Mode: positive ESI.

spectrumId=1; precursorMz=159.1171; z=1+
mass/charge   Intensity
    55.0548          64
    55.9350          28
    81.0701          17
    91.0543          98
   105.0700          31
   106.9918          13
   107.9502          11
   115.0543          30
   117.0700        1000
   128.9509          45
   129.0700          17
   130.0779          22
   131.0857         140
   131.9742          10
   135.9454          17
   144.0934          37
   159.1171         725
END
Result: Composition C12H15+; not identified further. Possibly formed in the source. (p = 0.99). Retention 191 s.
Annotated peaks: 159.1171 = C12H15+ (precursor) | 131.0857 = C10H11+ (C2H4 lost) | 117.0700 = C9H9+ (C3H6 lost) | 91.0543 = C7H7+ (C5H8 lost) | 55.0548 = C4H7+ (C8H8 lost)

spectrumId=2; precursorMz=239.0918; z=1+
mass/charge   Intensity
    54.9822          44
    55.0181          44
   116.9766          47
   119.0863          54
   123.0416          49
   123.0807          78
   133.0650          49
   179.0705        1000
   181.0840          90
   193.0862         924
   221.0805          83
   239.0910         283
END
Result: Likely formula C12H14O5 ([M+H]+, ion C12H15O5+). (p = 0.95). Retention 194 s.
Annotated peaks: 239.0910 = C12H15O5+ (precursor) | 221.0805 = C12H13O4+ (H2O lost) | 193.0862 = C11H13O3+ (CH2O2 lost) | 179.0705 = C10H11O3+ (C2H4O2 lost) | 133.0650 = C9H9O+ (C3H6O4 lost) | 123.0807 = C8H11O+ (C4H4O4 lost) | 119.0863 = C9H11+ (C3H4O5 lost) | 55.0181 = C3H3O+ (C9H12O4 lost)
Possible structures for C12H14O5 [M+H]+ (probability): 3-carboxy-4-methyl-5-propylene-2-furanpropanoic acid, CC=Cc1oc(CCC(=O)O)c(C(=O)O)c1C: 0.22 | 3,4-dimethyl-5-carboxyethyl-2-furanacrylic acid, Cc1c(C=CC(=O)O)oc(CCC(=O)O)c1C: 0.14 | CC1=CC(=O)C(CC(=O)O)(CC(=O)O)C(C)=C1: 0.04 | CC1=CC=C(C)C(CC(=O)O)(CC(=O)O)C1=O: 0.03 | other: 0.57

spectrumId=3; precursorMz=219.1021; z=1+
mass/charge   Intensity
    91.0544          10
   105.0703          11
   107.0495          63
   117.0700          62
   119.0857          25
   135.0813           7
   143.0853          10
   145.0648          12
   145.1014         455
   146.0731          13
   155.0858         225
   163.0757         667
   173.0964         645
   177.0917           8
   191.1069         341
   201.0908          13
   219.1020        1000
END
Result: Composition C13H15O3+; not identified further. Class: Phenylpropanoic acids. (p = 1.00). Retention 195 s.
Annotated peaks: 219.1020 = C13H15O3+ (precursor) | 191.1069 = C12H15O2+ (CO lost) | 173.0964 = C12H13O+ (CH2O2 lost) | 163.0757 = C10H11O2+ (C3H4O lost) | 155.0858 = C12H11+ (CH2O2 + H2O lost) | 145.1014 = C11H13+ (C2H2O3 lost) | 117.0700 = C9H9+ (C4H6O3 lost) | 107.0495 = C7H7O+ (C6H8O2 lost)

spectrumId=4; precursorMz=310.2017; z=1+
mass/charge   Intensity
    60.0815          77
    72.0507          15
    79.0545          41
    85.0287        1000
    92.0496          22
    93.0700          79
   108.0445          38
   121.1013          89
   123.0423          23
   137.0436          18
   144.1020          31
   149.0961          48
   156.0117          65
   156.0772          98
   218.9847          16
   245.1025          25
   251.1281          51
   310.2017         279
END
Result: Fragments are those of a acylcarnitine. Mass fits CAR 10:3, C17H27NO4, as [M+H]+. Retention 196 s.
Annotated peaks: 310.2017 = C17H28NO4+ (precursor) | 251.1281 = C14H19O4+ (C3H9N lost) | 149.0961 = C10H13O+ (C7H15NO3 lost) | 121.1013 = C9H13+ (C8H15NO4 lost) | 93.0700 = C7H9+ | 85.0287 = C4H5O2+ | 79.0545 = C6H7+ | 60.0815 = C3H10N+

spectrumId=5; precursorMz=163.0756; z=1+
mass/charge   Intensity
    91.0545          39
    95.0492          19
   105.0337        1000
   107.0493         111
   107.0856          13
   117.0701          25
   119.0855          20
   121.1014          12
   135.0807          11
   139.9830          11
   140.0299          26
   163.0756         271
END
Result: Composition C10H11O2+; not identified further. Possibly formed in the source. (p = 1.00). Retention 196 s.
Annotated peaks: 163.0756 = C10H11O2+ (precursor) | 107.0493 = C7H7O+ (C3H4O lost) | 105.0337 = C7H5O+ (C3H6O lost)

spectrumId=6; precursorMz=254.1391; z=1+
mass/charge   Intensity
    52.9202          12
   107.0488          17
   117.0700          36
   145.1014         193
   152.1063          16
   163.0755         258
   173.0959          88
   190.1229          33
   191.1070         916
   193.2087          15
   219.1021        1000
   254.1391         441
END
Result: Composition C13H20NO4+; not identified further. Class: Phenylpropanoic acids. (p = 1.00). Retention 196 s.
Annotated peaks: 254.1391 = C13H20NO4+ (precursor) | 219.1021 = C13H15O3+ (H2O + NH3 lost) | 191.1070 = C12H15O2+ (CH5NO2 lost) | 173.0959 = C12H13O+ (CH7NO3 lost) | 163.0755 = C10H11O2+ (C3H9NO2 lost) | 145.1014 = C11H13+ (C2H7NO4 lost)

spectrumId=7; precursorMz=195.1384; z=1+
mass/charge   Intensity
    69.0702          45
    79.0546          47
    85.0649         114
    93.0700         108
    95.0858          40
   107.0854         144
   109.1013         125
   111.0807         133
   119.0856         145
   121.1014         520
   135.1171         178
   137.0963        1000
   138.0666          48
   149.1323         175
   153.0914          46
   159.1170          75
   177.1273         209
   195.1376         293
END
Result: Composition C12H19O2+; not identified further. (p = 1.00). Retention 199 s.
Annotated peaks: 195.1376 = C12H19O2+ (precursor) | 177.1273 = C12H17O+ (H2O lost) | 159.1170 = C12H15+ (2 H2O lost) | 153.0914 = C9H13O2+ (C3H6 lost) | 149.1323 = C11H17+ (CH2O2 lost) | 137.0963 = C9H13O+ (C3H6O lost) | 135.1171 = C10H15+ (C2H4O2 lost) | 121.1014 = C9H13+ (C3H6O2 lost) | 119.0856 = C9H11+ (C3H8O2 lost) | 111.0807 = C7H11O+ (C5H8O lost) | 109.1013 = C8H13+ (C4H6O2 lost) | 107.0854 = C8H11+ (C4H8O2 lost) | 93.0700 = C7H9+ (C5H10O2 lost) | 85.0649 = C5H9O+ (C7H10O lost) | 79.0546 = C6H7+ (C6H12O2 lost) | 69.0702 = C5H9+ (C7H10O2 lost)

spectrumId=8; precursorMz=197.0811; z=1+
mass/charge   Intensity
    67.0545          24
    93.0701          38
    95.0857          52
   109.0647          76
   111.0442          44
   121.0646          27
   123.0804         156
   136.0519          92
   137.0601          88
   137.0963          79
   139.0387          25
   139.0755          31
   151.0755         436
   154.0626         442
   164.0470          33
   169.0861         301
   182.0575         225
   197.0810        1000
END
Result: Likely formula C10H12O4 ([M+H]+, ion C10H13O4+). (p = 0.97). Retention 204 s.
Annotated peaks: 197.0810 = C10H13O4+ (precursor) | 182.0575 = C9H10O4+• | 169.0861 = C9H13O3+ (CO lost) | 154.0626 = C8H10O3+• | 151.0755 = C9H11O2+ (CH2O2 lost) | 139.0755 = C8H11O2+ (C2H2O2 lost) | 139.0387 = C7H7O3+ (C3H6O lost) | 137.0601 = C8H9O2+ (C2H4O2 lost) | 136.0519 = C8H8O2+• | 123.0804 = C8H11O+ (C2H2O3 lost) | 121.0646 = C8H9O+ (C2H4O3 lost) | 111.0442 = C6H7O2+ (C4H6O2 lost) | 109.0647 = C7H9O+ (C3H4O3 lost) | 95.0857 = C7H11+ (C3H2O4 lost) | 93.0701 = C7H9+ (C3H4O4 lost) | 67.0545 = C5H7+ (C5H6O4 lost)
Possible structures for C10H12O4 [M+H]+ (probability): 2,6-dimethoxy-3,5-dimethylcyclohexa-2,5-diene-1,4-dione, COC1=C(C)C(=O)C(C)=C(OC)C1=O: 0.07 | Aurantiogliocladin, COC1=C(OC)C(=O)C(C)=C(C)C1=O: 0.05 | 4,5-dimethoxy-3,6-dimethylcyclohexa-3,5-diene-1,2-dione, COC1=C(C)C(=O)C(=O)C(C)=C1OC: 0.04 | other: 0.84

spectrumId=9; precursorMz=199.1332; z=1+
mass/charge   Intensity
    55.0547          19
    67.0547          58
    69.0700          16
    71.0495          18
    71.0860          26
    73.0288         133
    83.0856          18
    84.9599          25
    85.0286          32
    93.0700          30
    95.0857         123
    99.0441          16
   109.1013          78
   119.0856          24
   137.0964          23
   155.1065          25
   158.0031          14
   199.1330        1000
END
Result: Composition C11H19O3+; not identified further. (p = 0.99). Retention 206 s.
Annotated peaks: 199.1330 = C11H19O3+ (precursor) | 155.1065 = C9H15O2+ (C2H4O lost) | 137.0964 = C9H13O+ (C2H6O2 lost) | 119.0856 = C9H11+ (C2H8O3 lost) | 109.1013 = C8H13+ (C3H6O3 lost) | 99.0441 = C5H7O2+ (C6H12O lost) | 95.0857 = C7H11+ (C4H8O3 lost) | 93.0700 = C7H9+ (C4H10O3 lost) | 85.0286 = C4H5O2+ (C7H14O lost) | 83.0856 = C6H11+ (C5H8O3 lost) | 73.0288 = C3H5O2+ (C8H14O lost) | 71.0860 = C5H11+ (C6H8O3 lost) | 71.0495 = C4H7O+ (C7H12O2 lost) | 69.0700 = C5H9+ (C6H10O3 lost) | 67.0547 = C5H7+ (C6H12O3 lost) | 55.0547 = C4H7+ (C7H12O3 lost)

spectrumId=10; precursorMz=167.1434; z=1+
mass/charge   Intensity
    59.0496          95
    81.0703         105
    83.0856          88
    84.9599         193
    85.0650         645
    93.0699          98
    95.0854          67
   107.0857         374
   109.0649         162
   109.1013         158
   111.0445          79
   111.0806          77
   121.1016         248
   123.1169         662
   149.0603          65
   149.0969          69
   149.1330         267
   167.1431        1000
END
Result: Composition C11H19O+; not identified further. (p = 1.00). Retention 214 s.
Annotated peaks: 167.1431 = C11H19O+ (precursor) | 149.1330 = C11H17+ (H2O lost) | 123.1169 = C9H15+ (C2H4O lost) | 121.1016 = C9H13+ (C2H6O lost) | 111.0806 = C7H11O+ (C4H8 lost) | 109.1013 = C8H13+ (C3H6O lost) | 109.0649 = C7H9O+ (C4H10 lost) | 107.0857 = C8H11+ (C3H8O lost) | 95.0854 = C7H11+ (C4H8O lost) | 93.0699 = C7H9+ (C4H10O lost) | 85.0650 = C5H9O+ (C6H10 lost) | 83.0856 = C6H11+ (C5H8O lost) | 81.0703 = C6H9+ (C5H10O lost) | 59.0496 = C3H7O+ (C8H12 lost)

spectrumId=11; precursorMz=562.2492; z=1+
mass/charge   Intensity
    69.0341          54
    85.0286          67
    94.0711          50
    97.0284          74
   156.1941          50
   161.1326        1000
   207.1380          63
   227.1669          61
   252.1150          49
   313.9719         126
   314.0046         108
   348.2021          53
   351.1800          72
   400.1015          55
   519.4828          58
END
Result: Likely formula C25H36O13 ([M+NH4]+, ion C25H40NO13+). Class: Organooxygen compounds. (p = 0.92). Retention 218 s.
Annotated peaks: 351.1800 = C19H27O6+ | 348.2021 = C16H30NO7+ | 207.1380 = C13H19O2+ | 161.1326 = C12H17+ | 97.0284 = C5H5O2+ | 85.0286 = C4H5O2+ | 69.0341 = C4H5O+

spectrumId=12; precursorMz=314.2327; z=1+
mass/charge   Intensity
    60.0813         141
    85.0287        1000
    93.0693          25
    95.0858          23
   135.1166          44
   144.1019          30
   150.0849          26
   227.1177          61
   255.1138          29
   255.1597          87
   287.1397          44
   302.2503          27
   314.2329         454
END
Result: acylcarnitine; CAR 10:1; C17H31NO4; [M+H]+. Double-bond position and branching are not determined. Retention 218 s.
Annotated peaks: 314.2329 = C17H32NO4+ (precursor) | 255.1597 = C14H23O4+ (C3H9N lost) | 135.1166 = C10H15+ (C7H17NO4 lost) | 85.0287 = C4H5O2+ | 60.0813 = C3H10N+

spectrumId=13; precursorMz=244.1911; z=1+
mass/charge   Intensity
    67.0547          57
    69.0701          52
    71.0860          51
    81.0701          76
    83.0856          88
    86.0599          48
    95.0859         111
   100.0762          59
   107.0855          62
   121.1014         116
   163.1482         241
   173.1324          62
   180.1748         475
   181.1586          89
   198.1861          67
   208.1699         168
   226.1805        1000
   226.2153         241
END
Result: Likely formula C13H25NO3 ([M+H]+, ion C13H26NO3+). Class: Fatty Acyls. (p = 0.96). Retention 219 s.
Annotated peaks: 226.1805 = C13H24NO2+ (H2O lost) | 208.1699 = C13H22NO+ (2 H2O lost) | 198.1861 = C12H24NO+ (CH2O2 lost) | 181.1586 = C12H21O+ (CH5NO2 lost) | 180.1748 = C12H22N+ (CH2O2 + H2O lost) | 173.1324 = C13H17+ (H9NO3 lost) | 163.1482 = C12H19+ (CH7NO3 lost) | 121.1014 = C9H13+ (C4H13NO3 lost) | 107.0855 = C8H11+ (C5H15NO3 lost) | 100.0762 = C5H10NO+ (C8H16O2 lost) | 95.0859 = C7H11+ (C6H15NO3 lost) | 86.0599 = C4H8NO+ (C9H18O2 lost) | 83.0856 = C6H11+ (C7H15NO3 lost) | 81.0701 = C6H9+ (C7H17NO3 lost) | 71.0860 = C5H11+ (C8H15NO3 lost) | 69.0701 = C5H9+ (C8H17NO3 lost) | 67.0547 = C5H7+ (C8H19NO3 lost)
Possible structures for C13H25NO3 [M+H]+ (probability): 13-amino-13-oxotridecanoic acid, NC(=O)CCCCCCCCCCCC(=O)O (in silico): 0.21 | other: 0.79

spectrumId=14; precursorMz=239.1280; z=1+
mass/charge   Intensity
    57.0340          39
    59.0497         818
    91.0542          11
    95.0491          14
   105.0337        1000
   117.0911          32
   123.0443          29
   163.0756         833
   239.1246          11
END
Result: Likely formula C13H18O4 ([M+H]+, ion C13H19O4+). (p = 0.98). Retention 221 s.
Annotated peaks: 163.0756 = C10H11O2+ (C3H8O2 lost) | 105.0337 = C7H5O+ (C6H14O3 lost) | 59.0497 = C3H7O+ (C10H12O3 lost)
Possible structures for C13H18O4 [M+H]+ (probability): 2-[2-(2-methoxyethoxy)ethoxy]-1-phenylethanone, COCCOCCOCC(=O)c1ccccc1: 0.14 | 1-(2-hydroxypropoxy)propan-2-yl benzoate, CC(O)COCC(C)OC(=O)c1ccccc1: 0.09 | other: 0.77

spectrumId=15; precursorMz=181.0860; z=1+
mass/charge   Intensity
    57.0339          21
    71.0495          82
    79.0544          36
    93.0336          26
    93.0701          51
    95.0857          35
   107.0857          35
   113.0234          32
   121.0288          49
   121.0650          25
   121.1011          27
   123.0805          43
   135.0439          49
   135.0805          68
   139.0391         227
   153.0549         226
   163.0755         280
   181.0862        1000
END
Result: Likely formula C10H12O3 ([M+H]+, ion C10H13O3+). (p = 0.80). Retention 222 s.
Annotated peaks: 181.0862 = C10H13O3+ (precursor) | 163.0755 = C10H11O2+ (H2O lost) | 153.0549 = C8H9O3+ (C2H4 lost) | 139.0391 = C7H7O3+ (C3H6 lost) | 135.0805 = C9H11O+ (CH2O2 lost) | 135.0439 = C8H7O2+ (C2H6O lost) | 123.0805 = C8H11O+ (C2H2O2 lost) | 121.0650 = C8H9O+ (C2H4O2 lost) | 121.0288 = C7H5O2+ (C3H8O lost) | 113.0234 = C5H5O3+ (C5H8 lost) | 107.0857 = C8H11+ (C2H2O3 lost) | 95.0857 = C7H11+ (C3H2O3 lost) | 93.0701 = C7H9+ (C3H4O3 lost) | 93.0336 = C6H5O+ (C4H8O2 lost) | 79.0544 = C6H7+ (C4H6O3 lost) | 71.0495 = C4H7O+ (C6H6O2 lost) | 57.0339 = C3H5O+ (C7H8O2 lost)
Possible structures for C10H12O3 [M+H]+ (probability): 1-(2,4-Dihydroxyphenyl)-1-butanone, CCCC(=O)c1ccc(O)cc1O: 0.07 | 4-hydroxy-6-[(E)-pent-1-enyl]pyran-2-one, CCCC=Cc1cc(O)cc(=O)o1: 0.05 | other: 0.88

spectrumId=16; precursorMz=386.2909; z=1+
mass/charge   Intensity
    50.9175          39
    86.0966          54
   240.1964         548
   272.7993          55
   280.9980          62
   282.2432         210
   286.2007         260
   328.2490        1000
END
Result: Composition C21H40NO5+; not identified further. (p = 0.97). Retention 224 s.
Annotated peaks: 328.2490 = C18H34NO4+ (C3H6O lost) | 282.2432 = C17H32NO2+ (C4H8O3 lost) | 240.1964 = C14H26NO2+ (C7H14O3 lost) | 86.0966 = C5H12N+

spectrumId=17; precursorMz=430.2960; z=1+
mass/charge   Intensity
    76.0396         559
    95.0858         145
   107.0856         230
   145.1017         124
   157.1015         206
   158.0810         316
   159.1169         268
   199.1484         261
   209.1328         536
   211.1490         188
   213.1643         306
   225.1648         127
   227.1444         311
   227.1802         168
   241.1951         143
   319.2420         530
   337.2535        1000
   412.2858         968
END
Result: Neutral formula C26H43NO6 ([M+H-2H2O]+); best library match glycocholic acid, SMILES CC(CCC(=O)NCC(=O)O)C1CCC2C3C(O)CC4CC(O)CCC4(C)C3CC(O)C12C. Retention 225 s.
Annotated peaks: 412.2858 = C26H38NO3+ (H2O lost) | 337.2535 = C24H33O+ (C2H7NO3 lost) | 319.2420 = C24H31+ (C2H9NO4 lost) | 241.1951 = C18H25+ (C8H15NO4 lost) | 227.1802 = C17H23+ | 225.1648 = C17H21+ | 213.1643 = C16H21+ | 211.1490 = C16H19+ | 209.1328 = C16H17+ | 199.1484 = C15H19+ | 159.1169 = C12H15+ | 158.0810 = C7H12NO3+ | 157.1015 = C12H13+ | 145.1017 = C11H13+ | 107.0856 = C8H11+ | 95.0858 = C7H11+ | 76.0396 = C2H6NO2+

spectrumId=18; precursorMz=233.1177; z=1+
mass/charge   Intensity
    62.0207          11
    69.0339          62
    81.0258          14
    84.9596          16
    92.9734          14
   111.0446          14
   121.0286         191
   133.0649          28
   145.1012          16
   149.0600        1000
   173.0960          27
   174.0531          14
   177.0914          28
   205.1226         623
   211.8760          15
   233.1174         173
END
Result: Composition C14H17O3+; not identified further. Class: Organooxygen compounds. (p = 1.00). Retention 230 s.
Annotated peaks: 233.1174 = C14H17O3+ (precursor) | 205.1226 = C13H17O2+ (CO lost) | 149.0600 = C9H9O2+ (C5H8O lost) | 121.0286 = C7H5O2+ (C7H12O lost) | 69.0339 = C4H5O+ (C10H12O2 lost)

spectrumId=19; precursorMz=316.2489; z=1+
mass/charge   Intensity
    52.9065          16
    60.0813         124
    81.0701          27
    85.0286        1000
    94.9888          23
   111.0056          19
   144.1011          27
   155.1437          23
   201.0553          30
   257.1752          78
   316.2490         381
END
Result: Lipid CAR 10:0 (C17H33NO4, [M+H]+), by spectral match. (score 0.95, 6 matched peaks). Retention 231 s.
Annotated peaks: 316.2490 = C17H34NO4+ (precursor) | 257.1752 = C14H25O4+ (C3H9N lost) | 155.1437 = C10H19O+ (C7H15NO3 lost) | 85.0286 = C4H5O2+ | 81.0701 = C6H9+ | 60.0813 = C3H10N+

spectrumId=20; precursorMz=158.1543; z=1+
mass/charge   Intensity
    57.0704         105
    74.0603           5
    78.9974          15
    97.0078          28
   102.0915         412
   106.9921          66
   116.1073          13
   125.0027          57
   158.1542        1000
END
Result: Likely formula C9H19NO ([M+H]+, ion C9H20NO+). (p = 0.95). Retention 234 s.
Annotated peaks: 158.1542 = C9H20NO+ (precursor) | 102.0915 = C5H12NO+ (C4H8 lost) | 57.0704 = C4H9+ (C5H11NO lost)

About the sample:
Source: Homo sapiens
Instrument: Q Exactive
Material: plasma
Clinical group: osteoarthritis
Data set: 05122022 Osteoarthritis plasma
